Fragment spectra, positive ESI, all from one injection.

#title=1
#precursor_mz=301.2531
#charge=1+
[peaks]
79.055	19 C6H7+
81.034	55 C5H5O+
81.070	30 C6H9+
91.054	13 C7H7+
93.070	18 C7H9+
95.049	100 C6H7O+
95.086	22 C7H11+
105.070	9 C8H9+
107.049	25 C7H7O+
109.101	11 C8H13+
121.065	8 C8H9O+
121.102	11
131.086	8 C10H11+
301.253	17 C21H33O+ precursor
$$$$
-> The ion is C21H33O+. RT = 7.2 min.
Candidates, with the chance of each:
2-[(1E,8Z,11Z)-heptadeca-1,8,11-trienyl]furan, CCCCCC=CCC=CCCCCCC=Cc1ccco1 as [M+H]+ (44%)
1,4-Epoxy-16-hydroxyheneicos-1,3,12,14-tetraene, CCCCCC(O)C=CC=CCCCCCCCc1ccco1 as [M+H-H2O]+ (9%)
none of these (47%)

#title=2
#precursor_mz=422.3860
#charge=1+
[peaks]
83.086	12 C6H11+
85.101	100 C6H13+
87.044	10 C4H7O2+
87.081	33 C5H11O+
89.060	24
97.101	18 C7H13+
99.117	16 C7H15+
103.076	44 C5H11O2+
111.117	14 C8H15+
113.133	8 C8H17+
169.195	9 C12H25+
271.263	34
329.306	13 C20H41O3+ loss of C3H11NO2
405.358	24 C23H49O5+ loss of NH3
$$$$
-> Ion C23H52NO5+, likely [M+NH4]+ of C23H48O5; structure open. Likely class: Organooxygen compounds. RT = 7.6 min.
Candidates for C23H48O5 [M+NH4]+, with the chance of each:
CCCCCCCCCCCCOCCOCC(C)OCC(C)OCC(C)O (in silico) (17%)
none of these (83%)

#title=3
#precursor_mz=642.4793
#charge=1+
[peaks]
81.070	3
85.101	7 C6H13+
87.044	100 C4H7O2+
89.060	17 C4H9O2+
93.070	2
95.086	3
107.086	3
109.101	3
117.092	3
121.101	3
125.096	2
133.086	6 C6H13O3+
133.102	2
642.484	10 C32H68NO11+ precursor
$$$$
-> Ion C32H68NO11+, likely [M+NH4]+ of C32H64O11; structure open. RT = 7.1 min.
Candidates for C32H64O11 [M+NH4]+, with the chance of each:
CCCCCCCCCCCCOCCOCCOCCOCCOCCOCCOCCOCCOCCOC(C)=O (44%)
CCCCCCCCCCCCOCCOCCOCCOCCOCCOCCOCCOCCOCCC(=O)OC (4%)
none of these (52%)

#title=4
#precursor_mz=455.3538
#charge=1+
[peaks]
81.070	54 C6H9+
83.086	38 C6H11+
93.070	42 C7H9+
95.086	85 C7H11+
97.101	37
105.070	35 C8H9+
107.086	73 C8H11+
109.101	62 C8H13+
121.101	59
137.133	34 C10H17+
145.101	35 C11H13+
147.117	33 C11H15+
437.343	38 C30H45O2+ loss of H2O
455.356	100 C30H47O3+ precursor
$$$$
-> C30H46O3, [M+H]+: CC(=CCCC(C)C1CCC2(C)C3=CCC4C(C)(C)C(=O)CCC4(C)C3CCC12C)C(=O)O or an isomer (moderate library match). RT = 6.8 min

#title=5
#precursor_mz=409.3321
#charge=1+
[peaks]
81.070	10 C6H9+
85.101	21 C6H13+
93.070	17 C7H9+
95.049	53 C6H7O+
107.086	12 C8H11+
111.081	100 C7H11O+
135.081	28
151.076	25 C9H11O2+
153.091	36 C9H13O2+
163.076	13 C10H11O2+
165.091	26 C10H13O2+
177.091	22 C11H13O2+
179.107	9 C11H15O2+
191.107	11 C12H15O2+
$$$$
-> The ion is C25H45O4+. RT = 7.8 min

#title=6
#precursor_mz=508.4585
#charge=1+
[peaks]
83.086	24 C6H11+
85.101	100 C6H13+
87.081	46 C5H11O+
97.101	34 C7H13+
99.117	10 C7H15+
103.075	46 C5H11O2+
111.117	19 C8H15+
117.091	11 C6H13O2+
125.133	12 C9H17+
223.130	11
224.134	11
299.295	59
357.338	19
491.430	9 C28H59O6+ loss of NH3
$$$$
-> Ion C28H62NO6+, likely [M+NH4]+ of C28H58O6; structure open. RT = 8.4 min

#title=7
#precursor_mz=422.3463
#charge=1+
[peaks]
83.086	4
85.101	20 C6H13+
87.044	8 C4H7O2+
89.060	100
97.101	2
107.071	5 C4H11O3+
111.117	3
133.086	33
151.097	4
177.112	6
195.123	29 C8H19O5+
271.263	3
377.327	27 C21H45O5+ loss of CH3NO
422.349	4 C22H48NO6+ precursor
$$$$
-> Ion C22H48NO6+, likely [M+NH4]+ of C22H44O6; structure open. RT = 7.5 min.
Candidates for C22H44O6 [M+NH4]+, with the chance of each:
CCCCCCCCCCCCCOCCOCCOCCOCCOC=O (in silico) (12%)
none of these (88%)

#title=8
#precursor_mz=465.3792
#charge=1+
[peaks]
83.086	3
85.101	18 C6H13+
87.044	3
89.060	100
97.101	3
99.117	2
107.071	2
111.117	2
117.091	2
133.086	32
177.112	7
195.123	1
271.263	1
283.176	4
$$$$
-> Ion C25H53O7+, likely [M+H]+ of C25H52O7; structure open. RT = 6.9 min.
Candidates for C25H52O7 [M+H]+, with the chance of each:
CCCCCCCCCCCCCOCCOCCOCCOCCOCCOCCO (30%)
CC(C)CCCCCCCCCCOCCOCCOCCOCCOCCOCCO (5%)
none of these (65%)

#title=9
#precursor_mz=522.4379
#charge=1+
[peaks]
75.090	2
85.101	3
87.044	100 C4H7O2+
89.060	6
178.123	3
394.149	3
481.286	24
$$$$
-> Ion C28H60NO7+, likely [M+NH4]+ of C28H56O7; structure open. RT = 8.3 min.
Candidates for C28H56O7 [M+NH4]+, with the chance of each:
CCCCCCCCCCCCCCCCOCCOCCOCCOCCOCCOC(C)=O (50%)
none of these (50%)

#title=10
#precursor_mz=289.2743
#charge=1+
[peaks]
83.086	2
85.101	30 C6H13+
89.060	100
97.101	1
99.117	1
107.070	55 C4H11O3+
$$$$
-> Ion C17H37O3+, likely [M+H]+ of C17H36O3; structure open. RT = 7.0 min

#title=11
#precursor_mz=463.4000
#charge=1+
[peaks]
83.086	15 C6H11+
85.101	100 C6H13+
87.081	22 C5H11O+
89.060	46
95.086	9 C7H11+
97.101	18 C7H13+
103.076	24 C5H11O2+
111.117	11 C8H15+
113.133	8 C8H17+
117.091	11 C6H13O2+
133.086	13
177.091	22
271.263	11 C17H35O2+
445.367	12
$$$$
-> Ion C26H55O6+, likely [M+H]+ of C26H54O6; structure open. Likely class: Organooxygen compounds. RT = 7.8 min

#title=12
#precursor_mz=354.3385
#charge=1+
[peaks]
85.029	7 C4H5O2+
91.055	4
93.070	9 C7H9+
95.049	3
95.086	37 C7H11+
109.101	21 C8H13+
113.060	5 C6H9O2+
119.086	11 C9H11+
137.096	17 C9H13O+
155.107	30 C9H15O2+
200.237	100 C13H30N+
308.333	4
336.327	25 C22H42NO+ loss of H2O
354.337	41 C22H44NO2+ precursor
$$$$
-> C22H44NO2+ fits the precursor and fragments; [M+H]+ of C22H43NO2. Structure not assigned. RT = 7.4 min

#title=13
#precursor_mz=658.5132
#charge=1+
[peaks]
83.086	3
85.101	26 C6H13+
87.044	9 C4H7O2+
89.060	100 C4H9O2+
97.101	4
99.117	3
111.117	3
117.091	5 C6H13O2+
131.071	3
133.086	54 C6H13O3+
177.112	14 C8H17O4+
221.138	3
641.484	7 C33H69O11+ loss of NH3
658.515	4 C33H72NO11+ precursor
$$$$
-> The ion is C33H72NO11+. RT = 6.4 min

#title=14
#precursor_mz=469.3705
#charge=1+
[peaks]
81.070	65 C6H9+
95.086	100 C7H11+
107.086	19 C8H11+
109.101	35 C8H13+
121.101	22
123.117	23 C9H15+
137.133	85 C10H17+
145.101	19 C11H13+
149.133	19 C11H17+
199.149	23 C15H19+
211.149	18 C16H19+
241.195	25 C18H25+
391.337	24 C29H43+ loss of C2H6O3
409.348	23 C29H45O+ loss of C2H4O2
$$$$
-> The ion is C31H49O3+. RT = 7.7 min

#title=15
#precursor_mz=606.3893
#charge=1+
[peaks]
83.086	2
85.101	18 C6H13+
87.044	3
89.060	100 C4H9O2+
97.101	4
111.117	3
117.091	4 C6H13O2+
133.086	47 C6H13O3+
177.112	13 C8H17O4+
271.263	8 C17H35O2+
315.290	5 C19H39O3+
327.203	10 C14H31O8+
509.405	45 C27H57O8+ loss of H3NO3S
526.432	13
$$$$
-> Ion C27H60NO11S+, likely [M+NH4]+ of C27H56O11S; structure open. Likely class: Organic sulfuric acids and derivatives. RT = 6.4 min.
Candidates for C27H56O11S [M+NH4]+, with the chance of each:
CCCCCCCCCCCCCOCCOCCOCCOCCOCCOCCOCCOS(=O)(=O)O (47%)
none of these (53%)

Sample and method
Study organism: Homo sapiens
MS platform: Q Exactive
Setting: house
Extract: ethanol
Material: surface swab
Title: Homechem LCMS data
